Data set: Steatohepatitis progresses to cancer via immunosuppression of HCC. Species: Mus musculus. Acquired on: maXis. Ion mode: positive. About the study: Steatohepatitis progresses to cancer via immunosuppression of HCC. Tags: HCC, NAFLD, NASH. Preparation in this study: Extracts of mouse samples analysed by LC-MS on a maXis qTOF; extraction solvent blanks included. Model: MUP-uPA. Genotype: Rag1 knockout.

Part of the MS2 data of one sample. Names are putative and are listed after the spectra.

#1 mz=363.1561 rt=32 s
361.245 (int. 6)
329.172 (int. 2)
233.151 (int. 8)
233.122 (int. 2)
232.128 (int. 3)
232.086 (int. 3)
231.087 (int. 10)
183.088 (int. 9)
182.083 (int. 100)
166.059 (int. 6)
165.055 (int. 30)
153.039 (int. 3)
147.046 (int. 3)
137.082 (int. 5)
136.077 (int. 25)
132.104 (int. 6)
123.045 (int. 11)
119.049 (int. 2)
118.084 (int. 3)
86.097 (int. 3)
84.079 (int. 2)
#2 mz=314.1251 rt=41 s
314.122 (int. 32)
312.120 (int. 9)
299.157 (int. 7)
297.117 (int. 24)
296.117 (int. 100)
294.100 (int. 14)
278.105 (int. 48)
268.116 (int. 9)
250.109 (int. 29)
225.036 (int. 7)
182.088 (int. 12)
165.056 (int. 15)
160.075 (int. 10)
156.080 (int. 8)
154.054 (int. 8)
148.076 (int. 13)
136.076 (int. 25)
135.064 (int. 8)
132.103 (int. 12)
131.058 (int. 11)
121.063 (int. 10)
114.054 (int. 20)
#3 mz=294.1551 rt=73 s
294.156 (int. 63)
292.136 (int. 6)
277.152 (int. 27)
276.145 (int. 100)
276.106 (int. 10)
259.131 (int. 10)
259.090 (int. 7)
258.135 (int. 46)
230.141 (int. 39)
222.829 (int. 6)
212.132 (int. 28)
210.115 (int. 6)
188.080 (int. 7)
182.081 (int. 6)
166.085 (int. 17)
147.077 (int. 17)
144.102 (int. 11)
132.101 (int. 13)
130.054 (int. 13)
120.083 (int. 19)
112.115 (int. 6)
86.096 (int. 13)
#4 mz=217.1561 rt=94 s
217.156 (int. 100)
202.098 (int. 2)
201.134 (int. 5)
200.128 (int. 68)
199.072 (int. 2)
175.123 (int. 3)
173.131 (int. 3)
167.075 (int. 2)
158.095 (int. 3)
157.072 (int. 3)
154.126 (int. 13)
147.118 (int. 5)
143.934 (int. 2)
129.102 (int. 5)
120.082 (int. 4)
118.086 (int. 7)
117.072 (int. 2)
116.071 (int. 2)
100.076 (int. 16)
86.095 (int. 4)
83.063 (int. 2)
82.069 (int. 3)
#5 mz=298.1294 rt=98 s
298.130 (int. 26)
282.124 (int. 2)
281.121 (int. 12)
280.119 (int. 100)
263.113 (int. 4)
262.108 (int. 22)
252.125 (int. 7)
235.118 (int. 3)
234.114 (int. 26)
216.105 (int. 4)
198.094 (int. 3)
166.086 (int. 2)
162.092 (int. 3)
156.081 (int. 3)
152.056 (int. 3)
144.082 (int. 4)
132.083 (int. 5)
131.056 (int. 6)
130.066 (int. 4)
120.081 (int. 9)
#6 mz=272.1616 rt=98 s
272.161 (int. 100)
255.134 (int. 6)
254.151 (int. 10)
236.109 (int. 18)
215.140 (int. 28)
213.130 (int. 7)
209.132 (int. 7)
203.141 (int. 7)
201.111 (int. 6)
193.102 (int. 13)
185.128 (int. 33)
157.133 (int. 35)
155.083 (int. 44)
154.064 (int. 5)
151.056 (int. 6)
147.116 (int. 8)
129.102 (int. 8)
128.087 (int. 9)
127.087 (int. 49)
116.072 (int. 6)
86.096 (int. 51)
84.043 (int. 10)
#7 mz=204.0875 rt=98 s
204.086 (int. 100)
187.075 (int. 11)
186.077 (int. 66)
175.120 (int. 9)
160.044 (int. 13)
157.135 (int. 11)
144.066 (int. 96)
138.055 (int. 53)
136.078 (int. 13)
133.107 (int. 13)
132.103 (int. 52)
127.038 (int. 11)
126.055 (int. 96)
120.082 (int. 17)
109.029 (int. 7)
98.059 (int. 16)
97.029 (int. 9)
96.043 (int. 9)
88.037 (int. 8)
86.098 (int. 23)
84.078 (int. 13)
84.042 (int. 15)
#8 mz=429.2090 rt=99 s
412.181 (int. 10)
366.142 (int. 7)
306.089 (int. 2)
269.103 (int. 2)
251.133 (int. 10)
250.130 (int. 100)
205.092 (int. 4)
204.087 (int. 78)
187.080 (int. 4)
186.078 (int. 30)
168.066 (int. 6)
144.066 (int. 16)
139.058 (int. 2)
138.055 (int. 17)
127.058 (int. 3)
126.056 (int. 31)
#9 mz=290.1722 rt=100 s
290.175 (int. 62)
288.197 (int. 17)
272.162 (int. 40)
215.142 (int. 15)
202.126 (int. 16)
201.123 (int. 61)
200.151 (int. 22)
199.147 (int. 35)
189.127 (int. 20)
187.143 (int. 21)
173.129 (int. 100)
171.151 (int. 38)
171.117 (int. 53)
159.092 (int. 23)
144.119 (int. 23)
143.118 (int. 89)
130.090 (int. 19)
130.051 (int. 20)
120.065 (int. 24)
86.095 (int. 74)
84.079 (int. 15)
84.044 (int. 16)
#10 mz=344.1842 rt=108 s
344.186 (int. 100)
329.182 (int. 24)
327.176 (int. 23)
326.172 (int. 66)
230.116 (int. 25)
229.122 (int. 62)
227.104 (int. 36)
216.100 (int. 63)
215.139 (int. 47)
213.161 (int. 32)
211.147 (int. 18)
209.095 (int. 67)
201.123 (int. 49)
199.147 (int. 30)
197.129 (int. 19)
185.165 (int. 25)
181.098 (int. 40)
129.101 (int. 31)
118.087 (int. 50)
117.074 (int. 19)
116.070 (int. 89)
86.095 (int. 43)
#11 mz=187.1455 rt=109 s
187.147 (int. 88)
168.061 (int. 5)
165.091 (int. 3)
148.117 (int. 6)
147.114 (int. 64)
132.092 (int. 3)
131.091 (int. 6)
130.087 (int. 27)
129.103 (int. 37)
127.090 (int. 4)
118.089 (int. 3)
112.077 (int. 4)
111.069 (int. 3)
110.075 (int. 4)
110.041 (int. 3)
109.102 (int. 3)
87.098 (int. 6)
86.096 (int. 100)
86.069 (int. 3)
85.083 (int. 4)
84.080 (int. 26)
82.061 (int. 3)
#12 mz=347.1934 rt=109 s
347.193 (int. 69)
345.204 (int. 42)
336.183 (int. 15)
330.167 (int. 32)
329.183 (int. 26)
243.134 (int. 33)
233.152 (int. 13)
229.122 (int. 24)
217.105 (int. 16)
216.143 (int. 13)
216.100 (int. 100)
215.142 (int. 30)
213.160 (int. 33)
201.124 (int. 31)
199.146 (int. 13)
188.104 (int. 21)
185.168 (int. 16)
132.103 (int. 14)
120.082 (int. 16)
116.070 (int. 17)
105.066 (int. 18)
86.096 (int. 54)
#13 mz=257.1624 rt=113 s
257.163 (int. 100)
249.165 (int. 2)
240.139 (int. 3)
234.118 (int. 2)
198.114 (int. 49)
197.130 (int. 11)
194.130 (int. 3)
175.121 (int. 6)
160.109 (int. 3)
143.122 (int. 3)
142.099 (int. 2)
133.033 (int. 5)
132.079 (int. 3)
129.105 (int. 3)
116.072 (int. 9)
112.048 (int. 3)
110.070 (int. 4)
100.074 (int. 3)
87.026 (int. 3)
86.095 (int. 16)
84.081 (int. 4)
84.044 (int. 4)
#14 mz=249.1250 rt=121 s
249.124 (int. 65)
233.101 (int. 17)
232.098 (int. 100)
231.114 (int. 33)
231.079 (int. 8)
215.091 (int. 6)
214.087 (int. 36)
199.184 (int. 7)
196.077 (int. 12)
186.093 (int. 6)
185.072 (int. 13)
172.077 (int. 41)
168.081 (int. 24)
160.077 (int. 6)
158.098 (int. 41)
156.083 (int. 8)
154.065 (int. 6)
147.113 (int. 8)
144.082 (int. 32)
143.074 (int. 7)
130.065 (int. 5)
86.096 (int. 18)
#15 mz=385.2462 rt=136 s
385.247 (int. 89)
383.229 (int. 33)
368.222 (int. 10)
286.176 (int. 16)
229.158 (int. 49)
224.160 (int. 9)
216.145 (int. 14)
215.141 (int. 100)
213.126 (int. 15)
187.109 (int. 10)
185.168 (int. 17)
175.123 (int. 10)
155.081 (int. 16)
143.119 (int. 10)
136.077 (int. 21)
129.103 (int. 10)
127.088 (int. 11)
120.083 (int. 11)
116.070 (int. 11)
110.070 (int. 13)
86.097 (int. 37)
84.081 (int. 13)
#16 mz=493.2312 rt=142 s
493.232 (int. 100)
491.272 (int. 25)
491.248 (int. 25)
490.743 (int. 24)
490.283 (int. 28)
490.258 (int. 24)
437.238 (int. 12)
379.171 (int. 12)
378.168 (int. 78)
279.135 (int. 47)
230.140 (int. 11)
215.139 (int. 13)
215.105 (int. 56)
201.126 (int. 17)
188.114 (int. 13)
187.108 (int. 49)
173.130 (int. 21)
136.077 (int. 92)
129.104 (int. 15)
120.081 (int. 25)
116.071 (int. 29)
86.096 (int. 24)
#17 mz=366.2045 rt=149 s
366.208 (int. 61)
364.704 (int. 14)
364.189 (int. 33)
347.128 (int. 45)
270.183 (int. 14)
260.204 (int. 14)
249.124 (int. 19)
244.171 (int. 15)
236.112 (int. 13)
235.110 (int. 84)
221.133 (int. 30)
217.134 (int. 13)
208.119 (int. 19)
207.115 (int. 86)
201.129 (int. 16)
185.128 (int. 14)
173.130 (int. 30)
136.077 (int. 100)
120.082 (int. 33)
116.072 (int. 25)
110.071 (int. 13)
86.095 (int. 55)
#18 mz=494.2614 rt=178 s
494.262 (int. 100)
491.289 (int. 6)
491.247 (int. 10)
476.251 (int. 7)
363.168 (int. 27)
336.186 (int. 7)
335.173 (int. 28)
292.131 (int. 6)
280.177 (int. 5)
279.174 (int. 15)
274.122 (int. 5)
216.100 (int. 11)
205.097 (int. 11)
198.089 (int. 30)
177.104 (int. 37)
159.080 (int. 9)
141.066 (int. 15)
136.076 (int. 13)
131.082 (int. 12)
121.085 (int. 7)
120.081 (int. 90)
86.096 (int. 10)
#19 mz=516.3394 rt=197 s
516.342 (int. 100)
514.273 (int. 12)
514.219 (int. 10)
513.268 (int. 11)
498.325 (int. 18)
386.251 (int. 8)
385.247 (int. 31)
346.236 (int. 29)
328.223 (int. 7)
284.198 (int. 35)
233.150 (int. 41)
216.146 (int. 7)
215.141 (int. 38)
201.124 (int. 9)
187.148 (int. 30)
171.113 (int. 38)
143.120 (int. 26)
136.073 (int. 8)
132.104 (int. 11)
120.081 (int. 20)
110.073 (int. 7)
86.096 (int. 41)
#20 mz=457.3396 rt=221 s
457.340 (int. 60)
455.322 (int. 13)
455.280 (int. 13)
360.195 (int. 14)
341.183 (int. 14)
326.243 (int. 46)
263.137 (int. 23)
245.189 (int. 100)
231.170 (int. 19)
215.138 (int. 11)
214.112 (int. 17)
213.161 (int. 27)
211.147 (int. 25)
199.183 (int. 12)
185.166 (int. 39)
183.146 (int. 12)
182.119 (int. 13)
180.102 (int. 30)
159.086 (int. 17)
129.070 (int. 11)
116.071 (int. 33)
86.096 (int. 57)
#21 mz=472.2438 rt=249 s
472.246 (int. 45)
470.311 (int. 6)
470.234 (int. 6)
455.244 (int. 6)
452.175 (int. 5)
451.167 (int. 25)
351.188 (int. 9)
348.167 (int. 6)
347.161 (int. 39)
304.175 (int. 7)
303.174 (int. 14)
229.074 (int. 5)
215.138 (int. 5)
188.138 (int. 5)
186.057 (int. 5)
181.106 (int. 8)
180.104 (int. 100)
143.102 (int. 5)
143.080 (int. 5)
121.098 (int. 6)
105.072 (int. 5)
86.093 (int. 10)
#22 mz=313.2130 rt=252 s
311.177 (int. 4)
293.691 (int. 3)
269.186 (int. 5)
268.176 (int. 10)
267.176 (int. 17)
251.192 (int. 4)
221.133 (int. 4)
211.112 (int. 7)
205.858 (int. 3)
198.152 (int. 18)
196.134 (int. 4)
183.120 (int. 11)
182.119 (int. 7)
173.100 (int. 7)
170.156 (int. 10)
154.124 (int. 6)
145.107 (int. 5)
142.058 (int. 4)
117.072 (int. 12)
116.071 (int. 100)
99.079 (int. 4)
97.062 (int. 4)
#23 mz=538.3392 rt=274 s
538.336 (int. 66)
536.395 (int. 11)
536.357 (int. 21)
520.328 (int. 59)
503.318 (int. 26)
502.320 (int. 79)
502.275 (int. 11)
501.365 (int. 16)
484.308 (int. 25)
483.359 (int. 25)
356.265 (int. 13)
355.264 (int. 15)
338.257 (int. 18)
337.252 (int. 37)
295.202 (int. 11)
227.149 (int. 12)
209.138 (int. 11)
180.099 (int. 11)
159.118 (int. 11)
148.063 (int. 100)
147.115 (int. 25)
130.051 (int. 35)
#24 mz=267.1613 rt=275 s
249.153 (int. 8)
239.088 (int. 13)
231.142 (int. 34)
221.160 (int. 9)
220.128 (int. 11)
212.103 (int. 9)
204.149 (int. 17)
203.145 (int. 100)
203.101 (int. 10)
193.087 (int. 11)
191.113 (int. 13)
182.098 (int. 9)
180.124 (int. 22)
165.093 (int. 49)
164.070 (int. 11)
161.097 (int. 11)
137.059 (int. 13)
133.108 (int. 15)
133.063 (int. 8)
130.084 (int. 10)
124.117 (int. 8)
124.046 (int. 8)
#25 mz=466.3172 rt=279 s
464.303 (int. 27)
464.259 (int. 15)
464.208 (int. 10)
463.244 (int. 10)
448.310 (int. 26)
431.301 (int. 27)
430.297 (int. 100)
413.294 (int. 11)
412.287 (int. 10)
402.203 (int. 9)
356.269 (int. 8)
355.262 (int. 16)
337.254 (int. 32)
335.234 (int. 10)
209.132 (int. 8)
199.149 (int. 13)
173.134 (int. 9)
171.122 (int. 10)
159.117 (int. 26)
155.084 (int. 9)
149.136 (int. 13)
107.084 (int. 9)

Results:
1 (363.1561): The ion is C18H23N2O6+. Likely class: Carboxylic acids and derivatives.
2 (314.1251): Likely formula C14H19NO7 ([M+H]+, ion C14H20NO7+). Likely class: Carboxylic acids and derivatives.
Chance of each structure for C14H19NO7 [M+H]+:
13% O=C(O)C(Cc1ccc(O)cc1)NCC1(O)OCC(O)C1O (in silico)
6% O=C(O)C(Cc1ccc(O)cc1)NCC(=O)C(O)C(O)CO (in silico)
81% other
3 (294.1551): Likely formula C12H23NO7 ([M+H]+, ion C12H24NO7+).
4 (217.1561): Likely formula C10H20N2O3 ([M+H]+, ion C10H21N2O3+). Likely class: Carboxylic acids and derivatives.
Chance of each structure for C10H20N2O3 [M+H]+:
34% 2-(5-aminopentanoylamino)-3-methylbutanoic acid, CC(C)C(NC(=O)CCCCN)C(=O)O
66% other
5 (298.1294): Fragments: 280.119 C14H18NO5+, 262.108 C14H16NO4+, 234.114 C13H16NO3+. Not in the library, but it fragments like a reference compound (O=CC(NC(Cc1ccccc1)C(=O)O)C(O)C(O)C(O)CO) offset by -30.0106 = -CH2O. 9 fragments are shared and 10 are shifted. Ion C14H20NO6+, neutral C14H19NO6. The link is tentative.
6 (272.1616): Best ion formula, uncertain: C12H22N3O4+.
7 (204.0875): The ion is C8H14NO5+. Likely class: Organooxygen compounds.
8 (429.2090): Likely formula C16H29NO11 ([M+NH4]+, ion C16H33N2O11+). Likely class: Organooxygen compounds.
Chance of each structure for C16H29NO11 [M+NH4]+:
19% CCOC1OC(CO)C(O)C(OC2OC(CO)C(O)C(O)C2O)C1NC(C)=O (in silico)
81% other
9 (290.1722): Fragments: 173.129 C8H17N2O2+, 143.118 C7H15N2O+. Likely formula C12H23N3O5 ([M+H]+, ion C12H24N3O5+).
10 (344.1842): Likely formula C15H25N3O6 ([M+H]+, ion C15H26N3O6+).
Chance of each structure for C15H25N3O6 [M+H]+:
19% Glu-Val-Pro, CC(C)C(NC(=O)C(N)CCC(=O)O)C(=O)N1CCCC1C(=O)O
81% other
11 (187.1455): The ion is C9H19N2O2+.
12 (347.1934): Likely formula C14H26N4O6 ([M+H]+, ion C14H27N4O6+).
13 (257.1624): Likely formula C11H20N4O3 ([M+H]+, ion C11H21N4O3+). Likely class: Carboxylic acids and derivatives.
Chance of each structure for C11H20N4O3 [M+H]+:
12% N=C(N)NCCCCC(=O)N1CCCC1C(=O)O (in silico)
88% other
14 (249.1250): Likely formula C13H16N2O3 ([M+H]+, ion C13H17N2O3+).
Chance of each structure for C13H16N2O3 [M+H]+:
19% 2-amino-3-[2-(2-hydroxyethyl)-1H-indol-3-yl]propanoic acid, NC(Cc1c(CCO)[nH]c2ccccc12)C(=O)O
3% NC(CC12OCCC1Nc1ccccc12)C(=O)O
3% NC(CC12CCOC1Nc1ccccc12)C(=O)O
75% other
15 (385.2462): Likely formula C18H32N4O5 ([M+H]+, ion C18H33N4O5+). Likely class: Polypeptides.
16 (493.2312): Likely formula C23H32N4O8 ([M+H]+, ion C23H33N4O8+).
17 (366.2045): Likely formula C18H27N3O5 ([M+H]+, ion C18H28N3O5+).
Chance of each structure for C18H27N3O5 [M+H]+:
7% Ala-Tyr-Leu, CC(C)CC(NC(=O)C(Cc1ccc(O)cc1)NC(=O)C(C)N)C(=O)O
5% Ala-Tyr-Ile, CCC(C)C(NC(=O)C(Cc1ccc(O)cc1)NC(=O)C(C)N)C(=O)O
5% Tyr-Ala-Leu, CC(C)CC(NC(=O)C(C)NC(=O)C(N)Cc1ccc(O)cc1)C(=O)O
3% Tyr-Ala-Ile, CCC(C)C(NC(=O)C(C)NC(=O)C(N)Cc1ccc(O)cc1)C(=O)O
80% other
18 (494.2614): Likely formula C23H35N5O7 ([M+H]+, ion C23H36N5O7+). Likely class: Polypeptides.
19 (516.3394): Main product ions: 233.150 C10H21N2O4+, 215.141 C10H19N2O3+, 171.113 C8H15N2O2+, 86.096 C5H12N+. Likely formula C24H45N5O7 ([M+H]+, ion C24H46N5O7+). Likely class: Carboxylic acids and derivatives.
20 (457.3396): Likely formula C23H44N4O5 ([M+H]+, ion C23H45N4O5+).
21 (472.2438): No annotation.
22 (313.2130): Likely formula C16H28N2O4 ([M+H]+, ion C16H29N2O4+). Likely class: Carboxylic acids and derivatives.
23 (538.3392): The ion is C29H48NO8+. Likely class: Steroids and steroid derivatives.
24 (267.1613): The ion is C15H23O4+.
25 (466.3172): Assigned ions: 448.310 C26H42NO5+, 430.297 C26H40NO4+, 355.262 C24H35O2+, 337.254 C24H33O+, 199.149 C15H19+, 159.117 C12H15+. The ion is C26H44NO6+. Likely class: Steroids and steroid derivatives.
